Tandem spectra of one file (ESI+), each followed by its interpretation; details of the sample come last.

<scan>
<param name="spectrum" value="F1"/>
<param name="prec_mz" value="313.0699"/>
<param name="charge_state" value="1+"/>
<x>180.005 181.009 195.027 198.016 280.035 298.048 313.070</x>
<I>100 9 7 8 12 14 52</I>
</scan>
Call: Ion C17H13O6+, likely [M+H]+ of C17H12O6; structure open. (p = 0.97). tR 359 s.
Chance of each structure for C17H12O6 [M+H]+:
Betavulgarin, COc1c2c(cc3occ(-c4ccccc4O)c(=O)c13)OCO2: 49%
something else: 51%
Peak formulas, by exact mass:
298.048 C16H10O6+•
313.070 precursor

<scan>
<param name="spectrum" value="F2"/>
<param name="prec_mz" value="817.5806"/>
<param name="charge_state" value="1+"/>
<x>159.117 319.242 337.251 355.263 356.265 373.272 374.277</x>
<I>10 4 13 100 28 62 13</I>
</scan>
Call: Composition C48H81O10+; not identified further. Class: Steroids and steroid derivatives. (p = 1.00). tR 374 s.
Chance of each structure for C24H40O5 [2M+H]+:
cholic acid, CC(CCC(=O)O)C1CCC2C3C(O)CC4CC(O)CCC4(C)C3CC(O)C12C: 30%
something else: 70%
Peak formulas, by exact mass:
159.117 C12H15+
319.242 C24H31+
337.251 C24H33O+
355.263 C24H35O2+
373.272 C24H37O3+

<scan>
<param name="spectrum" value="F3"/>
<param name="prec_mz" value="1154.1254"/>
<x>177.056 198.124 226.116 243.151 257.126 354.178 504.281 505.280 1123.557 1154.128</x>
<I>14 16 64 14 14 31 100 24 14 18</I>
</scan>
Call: Not annotated. tR 330 s.

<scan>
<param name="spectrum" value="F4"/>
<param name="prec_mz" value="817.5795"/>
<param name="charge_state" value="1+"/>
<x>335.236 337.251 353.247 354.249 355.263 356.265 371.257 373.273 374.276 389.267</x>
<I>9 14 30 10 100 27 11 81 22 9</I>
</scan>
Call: Composition C48H81O10+; not identified further. Class: Steroids and steroid derivatives. (p = 1.00). tR 379 s.
Chance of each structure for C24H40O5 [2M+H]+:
Muricholic acid, CC(CCC(=O)O)C1CCC2C3C(O)C(O)C4CC(O)CCC4(C)C3CCC12C: 30%
CC(CCC(=O)O)C1CCC2C3C(O)CC4CC(O)CCC4(C)C3C(O)CC12C: 7%
something else: 63%
Peak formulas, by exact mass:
335.236 C24H31O+
337.251 C24H33O+
353.247 C24H33O2+
355.263 C24H35O2+
371.257 C24H35O3+
373.273 C24H37O3+
389.267 C24H37O4+

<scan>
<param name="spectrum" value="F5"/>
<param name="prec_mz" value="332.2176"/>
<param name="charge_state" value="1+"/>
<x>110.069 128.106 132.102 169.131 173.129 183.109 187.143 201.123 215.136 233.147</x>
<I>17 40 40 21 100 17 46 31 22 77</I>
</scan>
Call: Ion C15H30N3O5+, likely [M+H]+ of C15H29N3O5; structure open. (p = 0.94). tR 177 s.
Chance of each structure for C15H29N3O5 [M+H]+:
Val-Thr-Ile, CCC(C)C(NC(=O)C(NC(=O)C(N)C(C)C)C(C)O)C(=O)O: 9%
Val-Thr-Leu, CC(C)CC(NC(=O)C(NC(=O)C(N)C(C)C)C(C)O)C(=O)O: 4%
something else: 87%
Peak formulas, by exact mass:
132.102 C6H14NO2+
173.129 C8H17N2O2+
187.143 C9H19N2O2+
201.123 C9H17N2O3+

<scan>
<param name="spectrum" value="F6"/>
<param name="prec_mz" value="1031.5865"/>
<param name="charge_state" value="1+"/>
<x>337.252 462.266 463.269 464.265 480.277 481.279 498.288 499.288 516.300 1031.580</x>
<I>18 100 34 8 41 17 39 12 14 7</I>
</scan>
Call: Composition C52H91N2O14S2+; not identified further. Class: Steroids and steroid derivatives. (p = 1.00). tR 347 s.

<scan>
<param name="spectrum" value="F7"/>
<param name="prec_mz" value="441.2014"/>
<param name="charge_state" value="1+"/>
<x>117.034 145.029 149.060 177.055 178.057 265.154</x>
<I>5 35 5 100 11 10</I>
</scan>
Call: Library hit: Diferuloyl putrescine; C24H28N2O6; [M+H]+; COc1cc(C=CC(=O)NCCCCNC(=O)C=Cc2ccc(O)c(OC)c2)ccc1O. tR 303 s.
Peak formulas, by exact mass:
117.034 C8H5O+
145.029 C9H5O2+
149.060 C9H9O2+ (*C=Cc1ccc(O)c(OC)c1)
177.055 C10H9O3+ feruloyl acylium
265.154 C14H21N2O3+ (*NCCCCNC(=O)C=Cc1ccc(O)c(OC)c1)

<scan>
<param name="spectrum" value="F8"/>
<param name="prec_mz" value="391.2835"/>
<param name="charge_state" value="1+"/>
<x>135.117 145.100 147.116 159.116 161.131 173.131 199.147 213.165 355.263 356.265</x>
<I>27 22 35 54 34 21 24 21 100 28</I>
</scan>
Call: Ion C24H39O4+, likely [M+H]+ of C24H38O4; structure open. Class: Steroids and steroid derivatives. (p = 0.81). tR 373 s.
Chance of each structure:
CC(CCC(=O)O)C1CCC2C3CC(=O)C4CC(O)CCC4(C)C3CCC12C as [M+H]+: 16%
3beta,7beta-Dihydroxychol-5-en-24-oic Acid, CC(CCC(=O)O)C1CCC2C3C(O)C=C4CC(O)CCC4(C)C3CCC12C as [M+H]+: 6%
Muricholic acid, CC(CCC(=O)O)C1CCC2C3C(O)C(O)C4CC(O)CCC4(C)C3CCC12C as [M+H-H2O]+: 4%
12alpha-hydroxy-3-oxo-5beta-cholan-24-oate, CC(CCC(=O)O)C1CCC2C3CCC4CC(=O)CCC4(C)C3CC(O)C12C as [M+H]+: 4%
something else: 70%
Peak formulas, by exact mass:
135.117 C10H15+
145.100 C11H13+
147.116 C11H15+
159.116 C12H15+
161.131 C12H17+
173.131 C13H17+
199.147 C15H19+
213.165 C16H21+
355.263 C24H35O2+ loss of 2 H2O

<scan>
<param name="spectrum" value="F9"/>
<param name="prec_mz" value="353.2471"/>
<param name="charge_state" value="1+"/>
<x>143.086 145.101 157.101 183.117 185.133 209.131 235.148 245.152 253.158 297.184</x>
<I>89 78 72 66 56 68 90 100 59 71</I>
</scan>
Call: Composition C24H33O2+; not identified further. Class: Steroids and steroid derivatives. (p = 1.00). tR 381 s.
Peak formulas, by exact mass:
143.086 C11H11+
145.101 C11H13+
157.101 C12H13+
183.117 C14H15+
185.133 C14H17+
209.131 C16H17+
235.148 C18H19+
245.152 C16H21O2+
253.158 C18H21O+
297.184 C20H25O2+ loss of C4H8

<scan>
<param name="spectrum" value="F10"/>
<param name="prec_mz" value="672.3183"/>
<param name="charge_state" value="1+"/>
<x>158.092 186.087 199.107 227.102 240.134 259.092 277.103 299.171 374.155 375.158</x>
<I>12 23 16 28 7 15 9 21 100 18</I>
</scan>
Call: Ion C28H46N7O12+, likely [M+H]+ of C28H45N7O12; structure open. Class: Polypeptides. (p = 0.95). tR 157 s.
Peak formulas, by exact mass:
158.092 C6H12N3O2+
186.087 C7H12N3O3+
199.107 C9H15N2O3+
227.102 C10H15N2O4+
240.134 C11H18N3O3+

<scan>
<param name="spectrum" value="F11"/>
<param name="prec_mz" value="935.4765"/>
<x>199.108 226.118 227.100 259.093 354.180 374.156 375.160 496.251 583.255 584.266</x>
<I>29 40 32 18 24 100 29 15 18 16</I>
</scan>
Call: Not annotated. tR 338 s.

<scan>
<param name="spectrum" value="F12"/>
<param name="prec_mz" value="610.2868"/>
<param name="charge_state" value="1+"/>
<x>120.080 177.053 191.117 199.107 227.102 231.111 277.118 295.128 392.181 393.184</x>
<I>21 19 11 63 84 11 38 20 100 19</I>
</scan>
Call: Ion C31H40N5O8+, likely [M+H]+ of C31H39N5O8; structure open. Class: Polypeptides. (p = 0.95). tR 252 s.
Chance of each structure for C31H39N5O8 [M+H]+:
CC(NC(=O)C(N)Cc1ccccc1)C(=O)N1CCCC1C(=O)NC(CCC(=O)O)C(=O)NC(Cc1ccccc1)C(=O)O (in silico): 18%
something else: 82%
Peak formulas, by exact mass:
177.053 C10H9O3+
191.117 C11H15N2O+
199.107 C9H15N2O3+
227.102 C10H15N2O4+
277.118 C14H17N2O4+
295.128 C14H19N2O5+
392.181 C19H26N3O6+

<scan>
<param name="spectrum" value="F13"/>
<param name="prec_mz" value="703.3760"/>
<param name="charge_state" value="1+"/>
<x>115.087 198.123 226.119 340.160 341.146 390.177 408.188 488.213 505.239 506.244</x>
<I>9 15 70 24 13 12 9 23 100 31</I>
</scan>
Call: Ion C33H51N8O9+, likely [M+H]+ of C33H50N8O9; structure open. (p = 0.97). tR 209 s.
Chance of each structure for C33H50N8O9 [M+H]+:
CC(C)C(N)C(=O)NC(C(=O)N1CCCC1C(=O)NC(CCC(N)=O)C(=O)NC(CC(N)=O)C(=O)NC(Cc1ccccc1)C(=O)O)C(C)C (in silico): 21%
something else: 79%
Peak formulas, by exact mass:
115.087 C5H11N2O+
198.123 C9H16N3O2+
226.119 C10H16N3O3+
408.188 C18H26N5O6+
488.213 C23H30N5O7+

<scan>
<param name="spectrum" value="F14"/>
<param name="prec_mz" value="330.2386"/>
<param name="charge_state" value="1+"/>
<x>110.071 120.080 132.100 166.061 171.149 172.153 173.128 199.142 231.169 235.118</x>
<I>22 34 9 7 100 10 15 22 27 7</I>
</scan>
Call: Ion C16H32N3O4+, likely [M+H]+ of C16H31N3O4; structure open. (p = 0.97). tR 193 s.
Peak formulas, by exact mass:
110.071 C5H8N3+
166.061 C7H8N3O2+
171.149 C9H19N2O+
173.128 C8H17N2O2+
199.142 C10H19N2O2+
231.169 C11H23N2O3+ loss of C5H9NO

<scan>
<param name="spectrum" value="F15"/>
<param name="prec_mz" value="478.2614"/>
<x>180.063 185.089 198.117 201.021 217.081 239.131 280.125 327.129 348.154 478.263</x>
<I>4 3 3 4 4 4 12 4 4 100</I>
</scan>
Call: No annotation. tR 99 s.

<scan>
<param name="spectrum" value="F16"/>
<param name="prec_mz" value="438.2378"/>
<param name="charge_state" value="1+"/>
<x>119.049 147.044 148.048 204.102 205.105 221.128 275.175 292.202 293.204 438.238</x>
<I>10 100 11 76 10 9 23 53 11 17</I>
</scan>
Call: Dicoumaroyl Spermidine, C25H31N3O4, [M+H]+, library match (level 2). SMILES O=C(C=Cc1ccc(O)cc1)NCCCCNCCCNC(=O)C=Cc1ccc(O)cc1. tR 233 s.
Peak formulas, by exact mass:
119.049 C8H7O+ (*C=Cc1ccc(O)cc1)
147.044 C9H7O2+ coumaroyl acylium
204.102 C12H14NO2+ (*CCCNC(=O)C=Cc1ccc(O)cc1)
221.128 C12H17N2O2+ (*NCCCNC(=O)C=Cc1ccc(O)cc1)
275.175 C16H23N2O2+
292.202 C16H26N3O2+
438.238 precursor

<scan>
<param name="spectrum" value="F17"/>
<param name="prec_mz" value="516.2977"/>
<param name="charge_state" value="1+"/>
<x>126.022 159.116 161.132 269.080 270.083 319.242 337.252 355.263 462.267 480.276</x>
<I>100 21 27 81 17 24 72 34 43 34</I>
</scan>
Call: Ion C26H46NO7S+, likely [M+H]+ of C26H45NO7S; structure open. Class: Steroids and steroid derivatives. (p = 0.96). tR 310 s.
Chance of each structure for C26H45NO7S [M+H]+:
taurohyocholic acid, CC(CCC(=O)NCCS(=O)(=O)O)C1CCC2C3C(O)C(O)C4CC(O)CCC4(C)C3CCC12C: 30%
CC(CCC(=O)NCCS(=O)(=O)O)C1CCC2C3(O)CCC4CC(O)CCC4(C)C3CC(O)C12C: 5%
CC(CCC(=O)NCCS(=O)(=O)O)C1CCC2C3CC(O)C4CC(O)CCC4(C)C3CC(O)C12C: 3%
something else: 62%
Peak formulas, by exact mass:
126.022 C2H8NO3S+
159.116 C12H15+
161.132 C12H17+
269.080 C16H13O4+
319.242 C24H31+
337.252 C24H33O+
355.263 C24H35O2+
462.267 C26H40NO4S+ loss of 3 H2O
480.276 C26H42NO5S+ loss of 2 H2O

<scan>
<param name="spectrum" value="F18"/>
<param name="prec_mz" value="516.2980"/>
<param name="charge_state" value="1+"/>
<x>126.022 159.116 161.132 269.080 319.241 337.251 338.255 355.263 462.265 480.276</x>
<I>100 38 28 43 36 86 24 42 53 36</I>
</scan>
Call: Ion C26H46NO7S+, likely [M+H]+ of C26H45NO7S; structure open. Class: Steroids and steroid derivatives. (p = 0.96). tR 312 s.
Chance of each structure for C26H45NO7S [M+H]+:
taurohyocholic acid, CC(CCC(=O)NCCS(=O)(=O)O)C1CCC2C3C(O)C(O)C4CC(O)CCC4(C)C3CCC12C: 30%
CC(CCC(=O)NCCS(=O)(=O)O)C1CCC2C3(O)CCC4CC(O)CCC4(C)C3CC(O)C12C: 5%
CC(CCC(=O)NCCS(=O)(=O)O)C1CCC2C3CC(O)C4CC(O)CCC4(C)C3CC(O)C12C: 3%
something else: 62%
Peak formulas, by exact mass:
126.022 C2H8NO3S+
159.116 C12H15+
161.132 C12H17+
269.080 C16H13O4+
319.241 C24H31+
337.251 C24H33O+
355.263 C24H35O2+
462.265 C26H40NO4S+ loss of 3 H2O
480.276 C26H42NO5S+ loss of 2 H2O

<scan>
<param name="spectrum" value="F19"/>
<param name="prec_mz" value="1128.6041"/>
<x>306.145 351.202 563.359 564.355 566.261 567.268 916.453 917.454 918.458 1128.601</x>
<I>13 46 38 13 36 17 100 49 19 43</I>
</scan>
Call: Not annotated. tR 294 s.

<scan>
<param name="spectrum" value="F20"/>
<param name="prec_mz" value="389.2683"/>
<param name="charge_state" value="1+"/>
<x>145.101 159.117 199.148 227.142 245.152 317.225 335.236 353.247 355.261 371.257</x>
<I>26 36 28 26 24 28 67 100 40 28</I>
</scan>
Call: Composition C24H37O4+; not identified further. Class: Steroids and steroid derivatives. (p = 1.00). tR 380 s.
Peak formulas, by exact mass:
145.101 C11H13+
159.117 C12H15+
199.148 C15H19+
227.142 C16H19O+
245.152 C16H21O2+
317.225 C24H29+ loss of H8O4
335.236 C24H31O+ loss of 3 H2O
353.247 C24H33O2+ loss of 2 H2O
371.257 C24H35O3+ loss of H2O

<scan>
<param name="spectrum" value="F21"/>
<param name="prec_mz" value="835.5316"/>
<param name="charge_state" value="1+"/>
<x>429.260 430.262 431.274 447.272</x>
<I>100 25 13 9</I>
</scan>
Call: Composition C48H76NaO10+; not identified further. Class: Steroids and steroid derivatives. (p = 0.97). tR 383 s.

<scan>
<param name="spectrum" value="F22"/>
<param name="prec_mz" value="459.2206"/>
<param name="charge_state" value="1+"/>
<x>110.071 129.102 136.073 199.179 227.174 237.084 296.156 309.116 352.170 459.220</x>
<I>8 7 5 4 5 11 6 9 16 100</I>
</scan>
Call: Ion C21H32N4NaO6+, likely [M+Na]+ of C21H32N4O6; structure open. Class: Polypeptides. This ion alone may not settle the call. (p = 0.92). tR 168 s.
Peak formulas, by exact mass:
110.071 C5H8N3+
136.073 C6H11NNaO+
199.179 C11H23N2O+
237.084 C9H14N2NaO4+
296.156 C12H23N3NaO4+
309.116 C11H18N4NaO5+
352.170 C14H25N4NaO5+•
459.220 precursor

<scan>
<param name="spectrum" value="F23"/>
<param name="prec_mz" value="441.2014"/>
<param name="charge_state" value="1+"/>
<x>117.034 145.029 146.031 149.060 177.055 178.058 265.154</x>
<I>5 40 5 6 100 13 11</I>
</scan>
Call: Diferuloyl putrescine, C24H28N2O6, [M+H]+, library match (level 2). SMILES COc1cc(C=CC(=O)NCCCCNC(=O)C=Cc2ccc(O)c(OC)c2)ccc1O. Class: Benzenoids / Phenols. tR 305 s.
Peak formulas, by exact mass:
145.029 C9H5O2+
149.060 C9H9O2+ (*C=Cc1ccc(O)c(OC)c1)
177.055 C10H9O3+ feruloyl acylium
265.154 C14H21N2O3+ (*NCCCCNC(=O)C=Cc1ccc(O)c(OC)c1)

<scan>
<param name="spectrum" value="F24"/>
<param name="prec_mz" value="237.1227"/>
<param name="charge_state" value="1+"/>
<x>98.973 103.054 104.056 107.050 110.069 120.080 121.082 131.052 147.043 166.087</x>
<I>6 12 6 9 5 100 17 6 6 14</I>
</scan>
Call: Ion C12H17N2O3+, likely [M+H]+ of C12H16N2O3; structure open. Class: Carboxylic acids and derivatives. (p = 0.98). tR 64 s.
Chance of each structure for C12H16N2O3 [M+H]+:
beta-Ala-Phe, NCCC(=O)NC(Cc1ccccc1)C(=O)O: 23%
Ala-phe, CC(N)C(=O)NC(Cc1ccccc1)C(=O)O: 7%
2-(ethylcarbamoylamino)-3-phenylpropanoic acid, CCNC(=O)NC(Cc1ccccc1)C(=O)O: 3%
something else: 67%
Peak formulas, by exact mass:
103.054 C8H7+
147.043 C9H7O2+ loss of C3H10N2O
166.087 C9H12NO2+ loss of C3H5NO

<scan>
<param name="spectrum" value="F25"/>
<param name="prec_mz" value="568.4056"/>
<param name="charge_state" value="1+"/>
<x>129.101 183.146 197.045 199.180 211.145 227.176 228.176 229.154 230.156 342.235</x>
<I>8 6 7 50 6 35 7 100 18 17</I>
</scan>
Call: Ion C29H54N5O6+, likely [M+H]+ of C29H53N5O6; structure open. (p = 0.92). tR 322 s.
Peak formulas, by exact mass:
199.180 C11H23N2O+
211.145 C11H19N2O2+
227.176 C12H23N2O2+
228.176 C16H22N+
229.154 C11H21N2O3+
342.235 C12H32N5O6+

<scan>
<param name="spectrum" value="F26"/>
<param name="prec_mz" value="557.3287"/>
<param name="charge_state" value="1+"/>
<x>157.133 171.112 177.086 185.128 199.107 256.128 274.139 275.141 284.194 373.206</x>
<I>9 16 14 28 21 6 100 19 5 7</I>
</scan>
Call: Ion C25H45N6O8+, likely [M+H]+ of C25H44N6O8; structure open. Class: Polypeptides. (p = 0.98). tR 189 s.
Peak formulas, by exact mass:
157.133 C8H17N2O+
171.112 C8H15N2O2+
177.086 C6H13N2O4+
185.128 C9H17N2O2+
199.107 C9H15N2O3+
256.128 C11H18N3O4+
274.139 C11H20N3O5+
373.206 C16H29N4O6+

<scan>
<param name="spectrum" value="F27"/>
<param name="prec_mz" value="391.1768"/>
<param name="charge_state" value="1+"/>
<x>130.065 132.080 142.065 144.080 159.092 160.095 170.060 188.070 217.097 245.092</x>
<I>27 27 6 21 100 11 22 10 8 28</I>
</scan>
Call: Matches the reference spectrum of H-trp-trp-oh. Formula C22H22N4O3, ion [M+H]+, structure NC(Cc1c[nH]c2ccccc12)C(=O)NC(Cc1c[nH]c2ccccc12)C(=O)O. Class: Organic acids and derivatives > Carboxylic acids and derivatives. tR 263 s.
Peak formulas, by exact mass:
130.065 C9H8N+ indolylmethyl (quinolinium)
132.080 C9H10N+ (*Cc1c[nH]c2ccccc12)
142.065 C10H8N+
144.080 C10H10N+
159.092 C10H11N2+ tryptophan immonium
170.060 C11H8NO+
188.070 C11H10NO2+ (*C(Cc1c[nH]c2ccccc12)C(=O)O)
217.097 C12H13N2O2+
245.092 C13H13N2O3+

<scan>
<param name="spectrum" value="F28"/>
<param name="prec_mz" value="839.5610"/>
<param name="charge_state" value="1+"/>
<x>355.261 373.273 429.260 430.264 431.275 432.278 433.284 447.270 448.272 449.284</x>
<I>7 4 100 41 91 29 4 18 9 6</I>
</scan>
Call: Composition C48H80NaO10+; not identified further. Class: Steroids and steroid derivatives. (p = 1.00). tR 379 s.

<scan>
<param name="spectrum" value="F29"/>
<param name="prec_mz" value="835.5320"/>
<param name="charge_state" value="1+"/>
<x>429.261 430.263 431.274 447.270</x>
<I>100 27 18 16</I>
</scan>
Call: Composition C48H76NaO10+; not identified further. Class: Steroids and steroid derivatives. (p = 0.97). tR 381 s.

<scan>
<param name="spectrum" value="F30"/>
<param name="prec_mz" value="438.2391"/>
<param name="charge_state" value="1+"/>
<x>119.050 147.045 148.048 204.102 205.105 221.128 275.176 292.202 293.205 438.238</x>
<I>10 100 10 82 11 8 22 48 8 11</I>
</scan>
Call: Dicoumaroyl Spermidine, C25H31N3O4, [M+H]+, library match (level 2). SMILES O=C(C=Cc1ccc(O)cc1)NCCCCNCCCNC(=O)C=Cc1ccc(O)cc1. tR 234 s.
Peak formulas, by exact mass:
119.050 C8H7O+ (*C=Cc1ccc(O)cc1)
147.045 C9H7O2+ coumaroyl acylium
204.102 C12H14NO2+ (*CCCNC(=O)C=Cc1ccc(O)cc1)
221.128 C12H17N2O2+ (*NCCCNC(=O)C=Cc1ccc(O)cc1)
275.176 C16H23N2O2+
292.202 C16H26N3O2+
438.238 precursor

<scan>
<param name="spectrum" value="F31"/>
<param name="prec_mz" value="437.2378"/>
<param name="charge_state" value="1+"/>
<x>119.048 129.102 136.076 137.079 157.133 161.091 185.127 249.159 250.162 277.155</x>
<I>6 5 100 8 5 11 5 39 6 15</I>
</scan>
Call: Ion C21H33N4O6+, likely [M+H]+ of C21H32N4O6; structure open. Class: Polypeptides. (p = 0.94). tR 167 s.
Chance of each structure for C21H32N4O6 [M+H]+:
CC(C)CC(NC(=O)C(N)Cc1ccc(O)cc1)C(=O)NC(C)C(=O)NC(C)C(=O)O (in silico): 11%
CCC(C)C(NC(=O)C(N)Cc1ccc(O)cc1)C(=O)NC(C)C(=O)NC(C)C(=O)O (in silico): 6%
something else: 83%
Peak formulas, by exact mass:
119.048 C8H7O+
136.076 C8H10NO+
157.133 C8H17N2O+
161.091 C6H13N2O3+
185.127 C9H17N2O2+
249.159 C14H21N2O2+
277.155 C15H21N2O3+

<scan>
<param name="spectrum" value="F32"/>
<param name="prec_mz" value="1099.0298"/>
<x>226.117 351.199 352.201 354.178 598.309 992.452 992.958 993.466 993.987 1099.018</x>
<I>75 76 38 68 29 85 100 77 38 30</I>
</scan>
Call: Unassigned. tR 315 s.

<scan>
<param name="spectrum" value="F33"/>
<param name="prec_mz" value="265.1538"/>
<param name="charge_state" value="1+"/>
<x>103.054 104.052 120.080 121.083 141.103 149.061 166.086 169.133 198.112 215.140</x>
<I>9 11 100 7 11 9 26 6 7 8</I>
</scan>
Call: Ion C14H21N2O3+, likely [M+H]+ of C14H20N2O3; structure open. Class: Carboxylic acids and derivatives. (p = 0.97). tR 119 s.
Chance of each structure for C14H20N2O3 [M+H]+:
2-(5-aminopentanoylamino)-3-phenylpropanoic acid, NCCCCC(=O)NC(Cc1ccccc1)C(=O)O: 23%
2-(butan-2-ylcarbamoylamino)-3-phenylpropanoic acid, CCC(C)NC(=O)NC(Cc1ccccc1)C(=O)O: 5%
2-(4-aminopentanoylamino)-3-phenylpropanoic acid, CC(N)CCC(=O)NC(Cc1ccccc1)C(=O)O: 4%
Phenamide, CC(C)(N)CC(=O)NC(Cc1ccccc1)C(=O)O: 3%
something else: 65%
Peak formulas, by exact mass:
103.054 C8H7+
141.103 C7H13N2O+
166.086 C9H12NO2+ loss of C5H9NO
169.133 C9H17N2O+ loss of C5H4O2
198.112 C10H16NO3+ loss of C4H5N

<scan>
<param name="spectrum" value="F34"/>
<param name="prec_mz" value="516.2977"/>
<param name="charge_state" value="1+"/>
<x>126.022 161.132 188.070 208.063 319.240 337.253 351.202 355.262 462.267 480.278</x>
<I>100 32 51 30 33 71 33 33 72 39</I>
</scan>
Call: C26H45NO7S, [M+H]+: taurohyocholic acid or an isomer (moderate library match). CC(CCC(=O)NCCS(=O)(=O)O)C1CCC2C3C(O)C(O)C4CC(O)CCC4(C)C3CCC12C. tR 306 s.
Peak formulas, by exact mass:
126.022 C2H8NO3S+
161.132 C12H17+
208.063 C7H14NO4S+
319.240 C24H31+
337.253 C24H33O+
355.262 C24H35O2+
462.267 C26H40NO4S+ loss of 3 H2O
480.278 C26H42NO5S+ loss of 2 H2O

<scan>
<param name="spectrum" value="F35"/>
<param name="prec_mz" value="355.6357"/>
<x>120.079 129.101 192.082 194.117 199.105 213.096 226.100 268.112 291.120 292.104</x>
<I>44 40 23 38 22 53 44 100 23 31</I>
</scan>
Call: Not annotated. tR 159 s.

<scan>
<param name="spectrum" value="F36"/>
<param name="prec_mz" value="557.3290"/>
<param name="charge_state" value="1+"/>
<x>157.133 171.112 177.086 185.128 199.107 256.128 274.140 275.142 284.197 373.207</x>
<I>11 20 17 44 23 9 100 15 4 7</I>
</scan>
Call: Ion C25H45N6O8+, likely [M+H]+ of C25H44N6O8; structure open. Class: Polypeptides. (p = 0.98). tR 191 s.
Peak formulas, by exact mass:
157.133 C8H17N2O+
171.112 C8H15N2O2+
177.086 C6H13N2O4+
185.128 C9H17N2O2+
199.107 C9H15N2O3+
256.128 C11H18N3O4+
274.140 C11H20N3O5+
284.197 C14H26N3O3+
373.207 C16H29N4O6+

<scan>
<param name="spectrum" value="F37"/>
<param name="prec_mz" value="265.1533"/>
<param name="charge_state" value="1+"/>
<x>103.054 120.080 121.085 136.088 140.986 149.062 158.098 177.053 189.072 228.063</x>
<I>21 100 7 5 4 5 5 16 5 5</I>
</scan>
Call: Ion C14H21N2O3+, likely [M+H]+ of C14H20N2O3; structure open. Class: Carboxylic acids and derivatives. (p = 0.90). tR 92 s.
Peak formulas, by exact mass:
103.054 C8H7+
177.053 C10H9O3+ loss of C4H12N2

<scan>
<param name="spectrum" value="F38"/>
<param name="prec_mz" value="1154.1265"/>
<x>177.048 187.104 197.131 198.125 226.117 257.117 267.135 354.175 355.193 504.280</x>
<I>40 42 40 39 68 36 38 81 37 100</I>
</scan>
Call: Unknown. tR 331 s.

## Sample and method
Species: Mus musculus
Acquired on: maXis
Study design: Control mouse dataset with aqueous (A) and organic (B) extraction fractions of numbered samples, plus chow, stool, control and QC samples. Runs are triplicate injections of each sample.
Preparation in this study: Aqueous and organic extraction fractions; LC-MS on a Bruker maXis QTOF.
Extract: aqueous
Title: Mouse dataset
